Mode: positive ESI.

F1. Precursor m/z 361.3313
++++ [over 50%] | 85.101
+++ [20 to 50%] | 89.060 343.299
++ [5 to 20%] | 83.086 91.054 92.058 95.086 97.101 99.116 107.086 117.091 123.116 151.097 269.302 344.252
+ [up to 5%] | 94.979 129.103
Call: Likely formula C21H44O4 ([M+H]+, ion C21H45O4+). Estimated probability 0.93. Retention time: 5.9 min.
Candidates for C21H44O4 [M+H]+, with the chance of each: 2-[2-(2-pentadecoxyethoxy)ethoxy]ethanol, CCCCCCCCCCCCCCCOCCOCCOCCO, p=0.37; other, p=0.63
Fragment ions: 83.086 = C6H11+; 85.101 = C6H13+; 91.054 = C7H7+; 95.086 = C7H11+; 97.101 = C7H13+; 99.116 = C7H15+; 107.086 = C8H11+; 117.091 = C6H13O2+; 123.116 = C9H15+; 151.097 = C6H15O4+

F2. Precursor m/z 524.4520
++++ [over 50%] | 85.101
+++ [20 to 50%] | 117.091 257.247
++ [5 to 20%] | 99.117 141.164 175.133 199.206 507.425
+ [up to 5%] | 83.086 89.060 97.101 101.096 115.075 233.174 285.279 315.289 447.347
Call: Likely formula C28H58O7 ([M+NH4]+, ion C28H62NO7+). Class: Organooxygen compounds. Estimated probability 0.98. Retention time: 5.9 min.
Candidates for C28H58O7 [M+NH4]+, with the chance of each: CCCCCCCCCCOCC(C)OCC(C)OCC(C)OCC(C)OCC(C)OCC(C)O (in silico), p=0.22; other, p=0.78
Fragment ions: 83.086 = C6H11+; 85.101 = C6H13+; 99.117 = C7H15+; 101.096 = C6H13O+; 117.091 = C6H13O2+; 141.164 = C10H21+; 175.133 = C9H19O3+; 199.206 = C13H27O+; 257.247 = C16H33O2+; 507.425 = C28H59O7+ (loss of NH3)

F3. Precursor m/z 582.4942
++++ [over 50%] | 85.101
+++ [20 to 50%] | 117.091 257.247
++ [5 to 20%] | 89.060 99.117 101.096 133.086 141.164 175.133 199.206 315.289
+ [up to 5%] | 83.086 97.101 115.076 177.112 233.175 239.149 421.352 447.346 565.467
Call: Likely formula C31H64O8 ([M+NH4]+, ion C31H68NO8+). Class: Organooxygen compounds. Estimated probability 0.94. Retention time: 6.0 min.
Candidates for C31H64O8 [M+NH4]+, with the chance of each: CCCCCCCCCCOCC(C)OCC(C)OCC(C)OCC(C)OCC(C)OCC(C)OCC(C)O (in silico), p=0.19; other, p=0.81
Fragment ions: 83.086 = C6H11+; 85.101 = C6H13+; 99.117 = C7H15+; 101.096 = C6H13O+; 117.091 = C6H13O2+; 141.164 = C10H21+; 175.133 = C9H19O3+; 199.206 = C13H27O+; 257.247 = C16H33O2+; 315.289 = C19H39O3+

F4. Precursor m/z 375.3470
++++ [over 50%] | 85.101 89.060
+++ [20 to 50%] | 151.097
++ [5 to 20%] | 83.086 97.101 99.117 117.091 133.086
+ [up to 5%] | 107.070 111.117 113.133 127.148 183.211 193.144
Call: Level 3: related to the [M+H]+ ion of Triethylene Glycol Monododecyl Ether, CCCCCCCCCCCCOCCOCCOCCO, with +C4H8 (+56.0626 Da). So [M+H]+ of C22H46O4. The link is tentative. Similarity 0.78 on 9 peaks. Retention time: 6.0 min.
Fragment ions: 85.101 = C6H13+; 97.101 = C7H13+; 99.117 = C7H15+; 107.070 = C4H11O3+; 113.133 = C8H17+; 127.148 = C9H19+; 151.097 = C6H15O4+

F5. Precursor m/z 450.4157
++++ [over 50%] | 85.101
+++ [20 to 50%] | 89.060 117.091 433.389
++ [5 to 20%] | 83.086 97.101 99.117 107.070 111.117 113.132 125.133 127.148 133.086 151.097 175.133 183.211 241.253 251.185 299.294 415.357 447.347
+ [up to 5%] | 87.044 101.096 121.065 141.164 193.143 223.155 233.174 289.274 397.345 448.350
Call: Likely formula C25H52O5 ([M+NH4]+, ion C25H56NO5+). Estimated probability 0.94. Retention time: 6.0 min.
Candidates for C25H52O5 [M+NH4]+, with the chance of each: CCCCCCCCCCCCCOCC(C)OCC(C)OCC(C)OCC(C)O (in silico), p=0.17; CC(C)CCCCCCCCCCOCC(C)OCC(C)OCC(C)OCC(C)O (in silico), p=0.03; other, p=0.80
Fragment ions: 83.086 = C6H11+; 85.101 = C6H13+; 97.101 = C7H13+; 99.117 = C7H15+; 107.070 = C4H11O3+; 111.117 = C8H15+; 113.132 = C8H17+; 117.091 = C6H13O2+; 125.133 = C9H17+; 127.148 = C9H19+; 151.097 = C6H15O4+; 175.133 = C9H19O3+; 183.211 = C13H27+; 241.253 = C16H33O+; 251.185 = C12H27O5+; 433.389 = C25H53O5+ (loss of NH3)

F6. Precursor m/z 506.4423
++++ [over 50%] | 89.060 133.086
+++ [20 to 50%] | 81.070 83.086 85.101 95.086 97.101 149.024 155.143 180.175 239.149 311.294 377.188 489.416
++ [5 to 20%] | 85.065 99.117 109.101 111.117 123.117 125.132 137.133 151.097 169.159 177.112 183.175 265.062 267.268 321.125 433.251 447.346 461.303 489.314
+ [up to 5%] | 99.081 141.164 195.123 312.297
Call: Ion formula C28H60NO6+; adduct and structure open. Estimated probability 0.99. Retention time: 6.0 min.
Fragment ions: 81.070 = C6H9+; 83.086 = C6H11+; 85.065 = C5H9O+; 85.101 = C6H13+; 95.086 = C7H11+; 97.101 = C7H13+; 99.081 = C6H11O+; 99.117 = C7H15+; 109.101 = C8H13+; 111.117 = C8H15+; 123.117 = C9H15+; 125.132 = C9H17+; 137.133 = C10H17+; 141.164 = C10H21+; 151.097 = C6H15O4+; 155.143 = C10H19O+; 169.159 = C11H21O+; 180.175 = C12H22N+; 183.175 = C12H23O+; 195.123 = C8H19O5+; 239.149 = C10H23O6+; 267.268 = C18H35O+; 489.416 = C28H57O6+ (loss of NH3)

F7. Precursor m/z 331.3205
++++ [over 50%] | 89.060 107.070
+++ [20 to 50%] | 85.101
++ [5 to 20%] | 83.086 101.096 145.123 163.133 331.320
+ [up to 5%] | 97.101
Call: Ion formula C20H43O3+; adduct and structure open. Estimated probability 0.99. Retention time: 6.1 min.
Fragment ions: 83.086 = C6H11+; 85.101 = C6H13+; 101.096 = C6H13O+; 107.070 = C4H11O3+; 145.123 = C8H17O2+; 163.133 = C8H19O3+; 331.320 = C20H43O3+ (precursor)

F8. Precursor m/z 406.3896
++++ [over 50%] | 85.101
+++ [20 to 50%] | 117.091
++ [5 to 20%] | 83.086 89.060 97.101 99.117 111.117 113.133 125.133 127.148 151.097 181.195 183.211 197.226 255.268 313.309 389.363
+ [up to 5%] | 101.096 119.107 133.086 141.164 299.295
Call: Likely formula C23H48O4 ([M+NH4]+, ion C23H52NO4+). Estimated probability 0.95. Retention time: 6.1 min.
Candidates for C23H48O4 [M+NH4]+, with the chance of each: CCCCCCCCCCCCCCOCC(C)OCC(C)OCC(C)O, p=0.23; 2-[2-(2-tetradecoxypropoxy)propoxy]propan-1-ol, CCCCCCCCCCCCCCOC(C)COC(C)COC(C)CO, p=0.03; other, p=0.74
Fragment ions: 83.086 = C6H11+; 85.101 = C6H13+; 97.101 = C7H13+; 99.117 = C7H15+; 101.096 = C6H13O+; 111.117 = C8H15+; 113.133 = C8H17+; 117.091 = C6H13O2+; 125.133 = C9H17+; 127.148 = C9H19+; 151.097 = C6H15O4+; 181.195 = C13H25+; 183.211 = C13H27+; 197.226 = C14H29+; 313.309 = C20H41O2+ (loss of C3H11NO2); 389.363 = C23H49O4+ (loss of NH3)

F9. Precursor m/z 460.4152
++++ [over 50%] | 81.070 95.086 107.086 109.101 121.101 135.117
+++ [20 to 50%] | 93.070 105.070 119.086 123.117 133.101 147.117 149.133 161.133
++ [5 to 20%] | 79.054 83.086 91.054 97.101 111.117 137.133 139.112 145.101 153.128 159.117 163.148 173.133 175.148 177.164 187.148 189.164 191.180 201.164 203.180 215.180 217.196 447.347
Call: Likely formula C30H50O2 ([M+NH4]+, ion C30H54NO2+). Class: Prenol lipids. Estimated probability 0.95. Retention time: 6.2 min.
Candidates for C30H50O2 [M+NH4]+, with the chance of each: diepoxysqualene, CC(=CCCC=C(C)CCC=C(C)CCC1OC1(C)C)CCC=C(C)CCC1OC1(C)C, p=0.20; CC(=CCCC=C(C)CCC1OC1(C)C)CCC=C(C)CCC=C(C)CCC1OC1(C)C, p=0.03; other, p=0.77
Fragment ions: 79.054 = C6H7+; 81.070 = C6H9+; 83.086 = C6H11+; 91.054 = C7H7+; 93.070 = C7H9+; 95.086 = C7H11+; 97.101 = C7H13+; 105.070 = C8H9+; 107.086 = C8H11+; 109.101 = C8H13+; 111.117 = C8H15+; 119.086 = C9H11+; 121.101 = C9H13+; 123.117 = C9H15+; 133.101 = C10H13+; 135.117 = C10H15+; 137.133 = C10H17+; 139.112 = C9H15O+; 145.101 = C11H13+; 147.117 = C11H15+; 149.133 = C11H17+; 153.128 = C10H17O+; 159.117 = C12H15+; 161.133 = C12H17+; 163.148 = C12H19+; 173.133 = C13H17+; 175.148 = C13H19+; 177.164 = C13H21+; 187.148 = C14H19+; 189.164 = C14H21+; 191.180 = C14H23+; 201.164 = C15H21+; 203.180 = C15H23+; 215.180 = C16H23+; 217.196 = C16H25+

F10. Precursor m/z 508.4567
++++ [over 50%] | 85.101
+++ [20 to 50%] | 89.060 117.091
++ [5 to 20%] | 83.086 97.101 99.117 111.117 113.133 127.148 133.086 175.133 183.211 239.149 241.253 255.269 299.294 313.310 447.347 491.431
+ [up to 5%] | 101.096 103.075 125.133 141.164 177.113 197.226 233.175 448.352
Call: Likely formula C28H58O6 ([M+NH4]+, ion C28H62NO6+). Class: Organooxygen compounds. Estimated probability 0.96. Retention time: 6.2 min.
Candidates for C28H58O6 [M+NH4]+, with the chance of each: CCCCCCCCCCCCCOCC(C)OCC(C)OCC(C)OCC(C)OCC(C)O (in silico), p=0.17; other, p=0.83
Fragment ions: 83.086 = C6H11+; 85.101 = C6H13+; 97.101 = C7H13+; 99.117 = C7H15+; 101.096 = C6H13O+; 111.117 = C8H15+; 113.133 = C8H17+; 117.091 = C6H13O2+; 127.148 = C9H19+; 175.133 = C9H19O3+; 183.211 = C13H27+; 239.149 = C10H23O6+; 241.253 = C16H33O+; 255.269 = C17H35O+; 491.431 = C28H59O6+ (loss of NH3)

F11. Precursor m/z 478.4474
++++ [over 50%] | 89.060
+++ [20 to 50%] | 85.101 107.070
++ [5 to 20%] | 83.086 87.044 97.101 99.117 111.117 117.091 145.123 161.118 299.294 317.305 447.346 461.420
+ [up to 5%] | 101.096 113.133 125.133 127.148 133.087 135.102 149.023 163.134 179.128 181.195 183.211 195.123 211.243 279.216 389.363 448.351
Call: Likely formula C27H56O5 ([M+NH4]+, ion C27H60NO5+). Estimated probability 0.98. Retention time: 6.4 min.
Fragment ions: 83.086 = C6H11+; 85.101 = C6H13+; 87.044 = C4H7O2+; 97.101 = C7H13+; 99.117 = C7H15+; 101.096 = C6H13O+; 107.070 = C4H11O3+; 111.117 = C8H15+; 117.091 = C6H13O2+; 145.123 = C8H17O2+; 161.118 = C8H17O3+; 183.211 = C13H27+; 317.305 = C19H41O3+; 461.420 = C27H57O5+ (loss of NH3)

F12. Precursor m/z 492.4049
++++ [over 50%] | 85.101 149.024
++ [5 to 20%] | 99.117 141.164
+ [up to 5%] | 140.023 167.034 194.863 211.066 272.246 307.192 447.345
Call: Likely formula C30H50O4 ([M+NH4]+, ion C30H54NO4+). Class: Benzene and substituted derivatives. Estimated probability 0.94. Retention time: 6.4 min.
Candidates for C30H50O4 [M+NH4]+, with the chance of each: Diundecyl phthalate, CCCCCCCCCCCOC(=O)c1ccccc1C(=O)OCCCCCCCCCCC, p=0.04; bis(9-methyldecyl) benzene-1,4-dicarboxylate, CC(C)CCCCCCCCOC(=O)c1ccc(C(=O)OCCCCCCCCC(C)C)cc1, p=0.03; CCCCCCCCCCCCOC(=O)c1ccc(C(=O)OCCCCCCCCCC)cc1 (in silico), p=0.03; other, p=0.90
Fragment ions: 85.101 = C6H13+; 99.117 = C7H15+; 141.164 = C10H21+; 149.024 = C8H5O3+

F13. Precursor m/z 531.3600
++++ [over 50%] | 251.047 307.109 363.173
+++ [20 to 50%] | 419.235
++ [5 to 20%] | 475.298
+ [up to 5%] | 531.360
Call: Likely formula C32H51O4P ([M+H]+, ion C32H52O4P+). Estimated probability 0.97. Retention time: 6.4 min.
Candidates for C32H51O4P [M+H]+, with the chance of each: CCCCOP(=O)(Oc1ccc(C(C)(C)C)cc1C(C)(C)C)Oc1ccc(C(C)(C)C)cc1C(C)(C)C (in silico), p=0.16; other, p=0.84
Fragment ions: 251.047 = C12H12O4P+; 307.109 = C16H20O4P+; 363.173 = C20H28O4P+; 419.235 = C24H36O4P+; 475.298 = C28H44O4P+ (loss of C4H8); 531.360 = C32H52O4P+ (precursor)

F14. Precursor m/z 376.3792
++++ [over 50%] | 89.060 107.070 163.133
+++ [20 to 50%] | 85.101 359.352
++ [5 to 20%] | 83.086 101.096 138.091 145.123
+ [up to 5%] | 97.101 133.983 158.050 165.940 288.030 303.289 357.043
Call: Likely formula C22H46O3 ([M+NH4]+, ion C22H50NO3+). Class: Organooxygen compounds. Estimated probability 0.95. Retention time: 6.4 min.
Candidates for C22H46O3 [M+NH4]+, with the chance of each: CCCCCCCCCCCCCCOCCOCCOCCCC (in silico), p=0.19; 2-(2-octadecoxyethoxy)ethanol, CCCCCCCCCCCCCCCCCCOCCOCCO, p=0.11; other, p=0.70
Fragment ions: 83.086 = C6H11+; 85.101 = C6H13+; 97.101 = C7H13+; 101.096 = C6H13O+; 107.070 = C4H11O3+; 145.123 = C8H17O2+; 163.133 = C8H19O3+; 303.289 = C18H39O3+ (loss of C4H11N); 359.352 = C22H47O3+ (loss of NH3)

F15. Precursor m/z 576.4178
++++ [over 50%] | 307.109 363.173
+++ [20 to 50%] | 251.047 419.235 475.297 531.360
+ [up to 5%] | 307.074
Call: Precursor ion composition C34H59NO4P+; no structure assigned. Retention time: 6.4 min.
Fragment ions: 251.047 = C12H12O4P+; 307.109 = C16H20O4P+; 363.173 = C20H28O4P+; 419.235 = C24H36O4P+; 475.297 = C28H44O4P+; 531.360 = C32H52O4P+ (loss of C2H7N)

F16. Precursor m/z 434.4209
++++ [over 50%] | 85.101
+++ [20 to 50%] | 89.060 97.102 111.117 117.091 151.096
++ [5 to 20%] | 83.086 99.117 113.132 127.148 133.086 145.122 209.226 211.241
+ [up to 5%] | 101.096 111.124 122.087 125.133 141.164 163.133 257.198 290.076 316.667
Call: Likely formula C25H52O4 ([M+NH4]+, ion C25H56NO4+). Estimated probability 0.92. Retention time: 6.5 min.
Candidates for C25H52O4 [M+NH4]+, with the chance of each: 1-[1-(1-hexadecoxypropan-2-yloxy)propan-2-yloxy]propan-2-ol, CCCCCCCCCCCCCCCCOCC(C)OCC(C)OCC(C)O, p=0.40; 2-[2-(2-hexadecoxypropoxy)propoxy]propan-1-ol, CCCCCCCCCCCCCCCCOC(C)COC(C)COC(C)CO, p=0.06; other, p=0.54
Fragment ions: 83.086 = C6H11+; 85.101 = C6H13+; 97.102 = C7H13+; 99.117 = C7H15+; 101.096 = C6H13O+; 111.117 = C8H15+; 113.132 = C8H17+; 117.091 = C6H13O2+; 127.148 = C9H19+; 145.122 = C8H17O2+; 151.096 = C6H15O4+; 209.226 = C15H29+; 211.241 = C15H31+

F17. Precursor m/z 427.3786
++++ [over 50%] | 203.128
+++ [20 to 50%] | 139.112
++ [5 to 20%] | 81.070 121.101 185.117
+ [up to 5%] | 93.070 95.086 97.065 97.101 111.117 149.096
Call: Likely formula C26H50O4 ([M+H]+, ion C26H51O4+). Class: Fatty Acyls. Estimated probability 0.99. Retention time: 6.5 min.
Candidates for C26H50O4 [M+H]+, with the chance of each: bis (2ethylhexyl) sebacate, CCCCC(CC)COC(=O)CCCCCCCCC(=O)OCC(CC)CCCC, p=0.23; Dioctyl sebacate, CCCCCCCCOC(=O)CCCCCCCCC(=O)OCCCCCCCC, p=0.09; 10-O-(2-ethylhexyl) 1-O-octyl decanedioate, CCCCCCCCOC(=O)CCCCCCCCC(=O)OCC(CC)CCCC, p=0.05; bis(6-methylheptyl) decanedioate, CC(C)CCCCCOC(=O)CCCCCCCCC(=O)OCCCCCC(C)C, p=0.04; other, p=0.59
Fragment ions: 81.070 = C6H9+; 121.101 = C9H13+; 139.112 = C9H15O+; 185.117 = C10H17O3+; 203.128 = C10H19O4+

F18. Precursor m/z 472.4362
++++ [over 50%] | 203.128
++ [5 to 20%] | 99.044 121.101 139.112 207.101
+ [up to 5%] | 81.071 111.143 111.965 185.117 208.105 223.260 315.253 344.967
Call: Ion formula C28H58NO4+; adduct and structure open. Class: Fatty Acyls. Estimated probability 0.99. Retention time: 6.5 min.
Fragment ions: 99.044 = C5H7O2+; 121.101 = C9H13+; 139.112 = C9H15O+; 185.117 = C10H17O3+; 203.128 = C10H19O4+; 315.253 = C18H35O4+

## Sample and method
Species: Amycolatopsis
Instrument: Q-Exactive
Study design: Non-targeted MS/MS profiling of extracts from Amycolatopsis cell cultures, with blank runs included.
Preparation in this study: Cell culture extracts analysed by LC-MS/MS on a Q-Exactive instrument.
Sample: material: cell culture extract; method: Q-Exactive LC-MS/MS
Dataset: Amycolatopsis Extracts
Keywords: Amycolatopsis, LC-MS/MS, extracts
Repository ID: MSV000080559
